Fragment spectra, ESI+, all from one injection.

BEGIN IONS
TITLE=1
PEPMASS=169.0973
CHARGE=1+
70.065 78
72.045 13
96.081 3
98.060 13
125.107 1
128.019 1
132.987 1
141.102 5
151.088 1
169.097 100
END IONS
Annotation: The ion is C8H13N2O2+. Likely class: Carboxylic acids and derivatives. (p = 1.00). Eluted at 294 s.
Assigned peaks: m/z 169.097 precursor | m/z 141.102 C7H13N2O+ | m/z 98.060 C5H8NO+ | m/z 72.045 C3H6NO+ | m/z 70.065 C4H8N+

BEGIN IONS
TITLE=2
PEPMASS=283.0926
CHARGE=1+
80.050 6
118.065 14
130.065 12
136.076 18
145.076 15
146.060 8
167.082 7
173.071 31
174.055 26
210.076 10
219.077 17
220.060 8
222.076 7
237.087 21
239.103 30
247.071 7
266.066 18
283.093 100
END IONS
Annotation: Ion C12H15N2O6+, likely [M+H]+ of C12H14N2O6; structure open. Likely class: Carboxylic acids and derivatives. (p = 0.93). Eluted at 297 s.
Assigned peaks: m/z 283.093 precursor | m/z 266.066 C12H12NO6+ | m/z 247.071 C12H11N2O4+ | m/z 239.103 C11H15N2O4+ | m/z 237.087 C11H13N2O4+ | m/z 222.076 C11H12NO4+ | m/z 220.060 C11H10NO4+ | m/z 219.077 C11H11N2O3+ | m/z 210.076 C10H12NO4+ | m/z 174.055 C10H8NO2+ | m/z 173.071 C10H9N2O+ | m/z 167.082 C8H11N2O2+ | m/z 146.060 C9H8NO+ | m/z 145.076 C9H9N2+ | m/z 136.076 C8H10NO+ | m/z 130.065 C9H8N+ | m/z 118.065 C8H8N+ | m/z 80.050 C5H6N+

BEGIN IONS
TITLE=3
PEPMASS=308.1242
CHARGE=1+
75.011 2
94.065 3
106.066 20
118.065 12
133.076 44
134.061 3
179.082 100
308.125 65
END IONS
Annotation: Best ion formula, uncertain: C14H18N3O5+. (p = 0.51). Eluted at 300 s.
Assigned peaks: m/z 308.125 precursor | m/z 179.082 C9H11N2O2+ | m/z 133.076 C8H9N2+ | m/z 118.065 C8H8N+ | m/z 106.066 C7H8N+

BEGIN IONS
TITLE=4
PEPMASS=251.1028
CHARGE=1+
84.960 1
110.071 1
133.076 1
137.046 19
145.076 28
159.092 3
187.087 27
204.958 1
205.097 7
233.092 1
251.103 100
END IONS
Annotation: The ion is C12H15N2O4+. (p = 0.99). Eluted at 303 s.
Assigned peaks: m/z 251.103 precursor | m/z 205.097 C11H13N2O2+ | m/z 187.087 C11H11N2O+ | m/z 159.092 C10H11N2+ | m/z 145.076 C9H9N2+ | m/z 133.076 C8H9N2+

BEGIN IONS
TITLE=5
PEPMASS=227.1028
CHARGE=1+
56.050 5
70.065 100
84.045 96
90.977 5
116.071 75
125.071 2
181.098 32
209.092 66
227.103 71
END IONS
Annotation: [M+H]+, C10H14N2O4, O=C1CCC(C(=O)N2CCCC2C(=O)O)N1, PyroGlu-Pro [level 2]. Belongs to Organic acids and derivatives / Carboxylic acids and derivatives. Eluted at 305 s.
Assigned peaks: m/z 227.103 precursor | m/z 209.092 C10H13N2O3+ | m/z 181.098 C9H13N2O2+ | m/z 125.071 C6H9N2O+ | m/z 116.071 C5H10NO2+ | m/z 84.045 C4H6NO+ (*C1CCC(=O)N1) | m/z 70.065 C4H8N+ pyrrolinium (proline/pyrrolidine immonium) | m/z 56.050 C3H6N+

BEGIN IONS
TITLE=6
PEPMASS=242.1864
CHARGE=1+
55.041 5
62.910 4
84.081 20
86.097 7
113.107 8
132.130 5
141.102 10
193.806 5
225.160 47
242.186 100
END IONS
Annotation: The ion is C12H24N3O2+. (p = 1.00). Eluted at 307 s.
Assigned peaks: m/z 242.186 precursor | m/z 225.160 C12H21N2O2+ | m/z 141.102 C7H13N2O+ | m/z 113.107 C6H13N2+ | m/z 86.097 C5H12N+ | m/z 84.081 C5H10N+

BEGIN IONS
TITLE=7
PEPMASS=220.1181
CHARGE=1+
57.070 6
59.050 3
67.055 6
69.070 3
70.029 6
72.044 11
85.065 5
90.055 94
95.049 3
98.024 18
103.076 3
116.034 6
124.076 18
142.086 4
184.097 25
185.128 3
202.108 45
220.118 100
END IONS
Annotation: Neutral formula C9H17NO5 ([M+H]+); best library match pantothenic acid, SMILES CC(C)(CO)C(O)C(=O)NCCC(=O)O. Regioisomers cannot be ruled out by MS2. Belongs to Organic oxygen compounds > Organooxygen compounds. Eluted at 310 s.
Assigned peaks: m/z 220.118 precursor | m/z 202.108 C9H16NO4+ | m/z 184.097 C9H14NO3+ | m/z 142.086 C7H12NO2+ | m/z 124.076 C7H10NO+ | m/z 116.034 C4H6NO3+ (*C(=O)NCCC(=O)O) | m/z 103.076 C5H11O2+ (*C(O)C(C)(C)CO) | m/z 98.024 C4H4NO2+ | m/z 95.049 C6H7O+ | m/z 90.055 C3H8NO2+ | m/z 85.065 C5H9O+ | m/z 72.044 C3H6NO+ | m/z 70.029 C3H4NO+ | m/z 69.070 C5H9+ | m/z 67.055 C5H7+ | m/z 59.050 C3H7O+

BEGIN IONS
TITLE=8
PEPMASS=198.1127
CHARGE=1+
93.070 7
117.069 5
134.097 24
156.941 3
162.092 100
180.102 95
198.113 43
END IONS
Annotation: Ion C10H16NO3+, likely [M+H]+ of C10H15NO3; structure open. (p = 0.93). Eluted at 313 s.
Assigned peaks: m/z 198.113 precursor | m/z 180.102 C10H14NO2+ | m/z 162.092 C10H12NO+ | m/z 134.097 C9H12N+ | m/z 117.069 C9H9+ | m/z 93.070 C7H9+

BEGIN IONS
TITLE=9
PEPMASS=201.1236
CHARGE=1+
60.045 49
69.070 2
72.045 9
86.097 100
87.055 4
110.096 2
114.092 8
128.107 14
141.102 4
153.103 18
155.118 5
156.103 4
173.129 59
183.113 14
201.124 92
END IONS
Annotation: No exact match. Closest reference: Serylleucine, CC(C)CC(NC(=O)C(N)CO)C(=O)O ([M+H]+ 219.1339), shifted by -18.0106 (-H2O). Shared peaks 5, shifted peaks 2. That gives C9H17N2O3+. Treat the relationship as a lead only. Eluted at 320 s.
Assigned peaks: m/z 201.124 precursor | m/z 183.113 C9H15N2O2+ | m/z 173.129 C8H17N2O2+ | m/z 155.118 C8H15N2O+ | m/z 128.107 C7H14NO+ | m/z 114.092 C6H12NO+ | m/z 110.096 C7H12N+ | m/z 87.055 C3H7N2O+ | m/z 86.097 C5H12N+ | m/z 69.070 C5H9+ | m/z 60.045 C2H6NO+

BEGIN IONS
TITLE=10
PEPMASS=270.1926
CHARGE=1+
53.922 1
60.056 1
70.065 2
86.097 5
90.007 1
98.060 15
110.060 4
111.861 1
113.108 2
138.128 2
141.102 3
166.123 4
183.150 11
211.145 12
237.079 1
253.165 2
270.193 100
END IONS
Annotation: Ion C12H24N5O2+, likely [M+H]+ of C12H23N5O2; structure open. Likely class: Carboxylic acids and derivatives. (p = 0.98). Eluted at 321 s.
Assigned peaks: m/z 270.193 precursor | m/z 211.145 C11H19N2O2+ | m/z 183.150 C10H19N2O+ | m/z 166.123 C10H16NO+ | m/z 141.102 C7H13N2O+ | m/z 138.128 C9H16N+ | m/z 113.108 C6H13N2+ | m/z 110.060 C6H8NO+ | m/z 98.060 C5H8NO+ | m/z 86.097 C5H12N+ | m/z 70.065 C4H8N+
Possible structures for C12H23N5O2 [M+H]+ (probability): cyclo(L-Leu-Arg), CC(C)CC1NC(=O)C(CCCNC(=N)N)NC1=O 0.44 | CCC(C)C1NC(=O)C(CCCNC(=N)N)NC1=O (in silico) 0.07 | none of these 0.49

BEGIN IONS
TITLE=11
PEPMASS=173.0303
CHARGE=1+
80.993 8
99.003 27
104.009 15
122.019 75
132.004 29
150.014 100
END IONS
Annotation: No confident match or formula. Eluted at 327 s.

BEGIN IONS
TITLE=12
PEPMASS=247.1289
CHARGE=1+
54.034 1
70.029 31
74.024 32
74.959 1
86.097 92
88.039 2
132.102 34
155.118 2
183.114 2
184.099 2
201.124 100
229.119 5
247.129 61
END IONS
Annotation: Ion C10H19N2O5+, likely [M+H]+ of C10H18N2O5; structure open. (p = 0.99). Eluted at 327 s.
Assigned peaks: m/z 247.129 precursor | m/z 229.119 C10H17N2O4+ | m/z 201.124 C9H17N2O3+ | m/z 132.102 C6H14NO2+ | m/z 86.097 C5H12N+ | m/z 74.024 C2H4NO2+ | m/z 70.029 C3H4NO+
Possible structures for C10H18N2O5 [M+H]+ (probability): beta-Aspartylleucine, CC(C)CC(NC(=O)CC(N)C(=O)O)C(=O)O 0.43 | Asp-Ile, CCC(C)C(NC(=O)C(N)CC(=O)O)C(=O)O 0.03 | none of these 0.54

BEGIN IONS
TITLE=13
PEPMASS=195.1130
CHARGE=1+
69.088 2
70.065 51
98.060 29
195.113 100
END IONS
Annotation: The ion is C10H15N2O2+. (p = 0.99). Eluted at 335 s.
Assigned peaks: m/z 195.113 precursor | m/z 98.060 C5H8NO+ | m/z 70.065 C4H8N+

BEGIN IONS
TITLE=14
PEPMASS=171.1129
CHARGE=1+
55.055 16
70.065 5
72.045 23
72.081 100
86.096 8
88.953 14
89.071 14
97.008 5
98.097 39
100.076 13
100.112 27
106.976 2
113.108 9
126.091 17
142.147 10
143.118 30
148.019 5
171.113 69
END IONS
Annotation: The ion is C8H15N2O2+. Likely class: Carboxylic acids and derivatives. (p = 1.00). Eluted at 339 s.
Assigned peaks: m/z 171.113 precursor | m/z 143.118 C7H15N2O+ | m/z 126.091 C7H12NO+ | m/z 113.108 C6H13N2+ | m/z 100.112 C6H14N+ | m/z 100.076 C5H10NO+ | m/z 98.097 C6H12N+ | m/z 89.071 C3H9N2O+ | m/z 86.096 C5H12N+ | m/z 72.081 C4H10N+ | m/z 72.045 C3H6NO+ | m/z 70.065 C4H8N+ | m/z 55.055 C4H7+

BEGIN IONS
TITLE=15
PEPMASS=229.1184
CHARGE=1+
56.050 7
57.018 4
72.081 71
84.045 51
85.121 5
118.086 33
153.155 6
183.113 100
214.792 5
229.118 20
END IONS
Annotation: The ion is C10H17N2O4+. Likely class: Carboxylic acids and derivatives. (p = 1.00). Eluted at 350 s.
Assigned peaks: m/z 229.118 precursor | m/z 183.113 C9H15N2O2+ | m/z 118.086 C5H12NO2+ | m/z 84.045 C4H6NO+ | m/z 72.081 C4H10N+ | m/z 56.050 C3H6N+
Possible structures for C10H16N2O4 [M+H]+ (probability): Pyroglutamylvaline, CC(C)C(NC(=O)C1CCC(=O)N1)C(=O)O 0.29 | 3-(3,6-dioxo-5-propan-2-ylpiperazin-2-yl)propanoic acid, CC(C)C1NC(=O)C(CCC(=O)O)NC1=O 0.07 | none of these 0.64

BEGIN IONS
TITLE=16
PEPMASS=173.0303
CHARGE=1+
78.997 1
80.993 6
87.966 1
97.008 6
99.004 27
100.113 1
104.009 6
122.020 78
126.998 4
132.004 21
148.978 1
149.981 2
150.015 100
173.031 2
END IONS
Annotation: Unknown. Eluted at 358 s.

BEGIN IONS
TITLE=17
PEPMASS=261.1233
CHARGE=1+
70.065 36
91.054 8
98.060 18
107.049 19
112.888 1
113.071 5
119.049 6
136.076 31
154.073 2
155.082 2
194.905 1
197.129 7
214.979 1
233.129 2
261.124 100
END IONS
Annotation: [M+H]+, C14H16N2O3, O=C1C(Cc2ccc(O)cc2)N=C(O)C2CCCN12, cyclo(tyrosyl-prolyl) [level 2] Isomers are not excluded. Belongs to Carboxylic acids and derivatives. Eluted at 389 s.
Assigned peaks: m/z 261.124 precursor | m/z 233.129 C13H17N2O2+ | m/z 155.082 C7H11N2O2+ (*C1N=C(O)C2CCCN2C1=O) | m/z 136.076 C8H10NO+ tyrosine immonium | m/z 119.049 C8H7O+ | m/z 113.071 C5H9N2O+ | m/z 107.049 C7H7O+ hydroxybenzyl | m/z 98.060 C5H8NO+ | m/z 70.065 C4H8N+ pyrrolinium (proline/pyrrolidine immonium)

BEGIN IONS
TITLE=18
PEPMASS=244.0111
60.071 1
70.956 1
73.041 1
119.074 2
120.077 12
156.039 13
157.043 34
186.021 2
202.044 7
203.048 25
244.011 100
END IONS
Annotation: No annotation. Eluted at 403 s.

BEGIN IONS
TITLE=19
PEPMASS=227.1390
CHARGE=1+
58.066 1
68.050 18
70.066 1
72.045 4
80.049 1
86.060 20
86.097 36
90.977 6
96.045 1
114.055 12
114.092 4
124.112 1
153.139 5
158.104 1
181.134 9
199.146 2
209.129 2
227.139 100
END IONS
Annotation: Formula C11H18N2O3, ion [M+H]+. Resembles cyclo(L-Leu-L-4-Hyp) (CC(C)CC1NC(=O)C2CC(O)CN2C1=O) but not peak for peak; possibly an isomer. (Organic acids and derivatives > Carboxylic acids and derivatives). Eluted at 436 s.
Assigned peaks: m/z 227.139 precursor | m/z 181.134 C10H17N2O+ | m/z 153.139 C9H17N2+ | m/z 124.112 C8H14N+ | m/z 114.092 C6H12NO+ | m/z 114.055 C5H8NO2+ | m/z 86.097 C5H12N+ | m/z 86.060 C4H8NO+ | m/z 80.049 C5H6N+ | m/z 72.045 C3H6NO+ | m/z 68.050 C4H6N+

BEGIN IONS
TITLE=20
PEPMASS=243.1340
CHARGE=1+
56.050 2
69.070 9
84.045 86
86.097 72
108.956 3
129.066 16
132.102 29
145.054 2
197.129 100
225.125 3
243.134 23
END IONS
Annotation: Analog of Pyroglutamylvaline (CC(C)C(NC(=O)C1CCC(=O)N1)C(=O)O); mass difference +14.0157, +CH2. (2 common, 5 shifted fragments) Ion C11H19N2O4+, neutral C11H18N2O4. Probably one more CH2 (methylated form or homolog); the site is not known. The scaffold is a hypothesis. Eluted at 466 s.
Assigned peaks: m/z 243.134 precursor | m/z 197.129 C10H17N2O2+ | m/z 132.102 C6H14NO2+ | m/z 129.066 C5H9N2O2+ | m/z 86.097 C5H12N+ | m/z 84.045 C4H6NO+ | m/z 69.070 C5H9+ | m/z 56.050 C3H6N+

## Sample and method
Species: Camellia sinensis
Instrument: Thermo Q-Exactive Focus
Material: dark tea leaves
Study: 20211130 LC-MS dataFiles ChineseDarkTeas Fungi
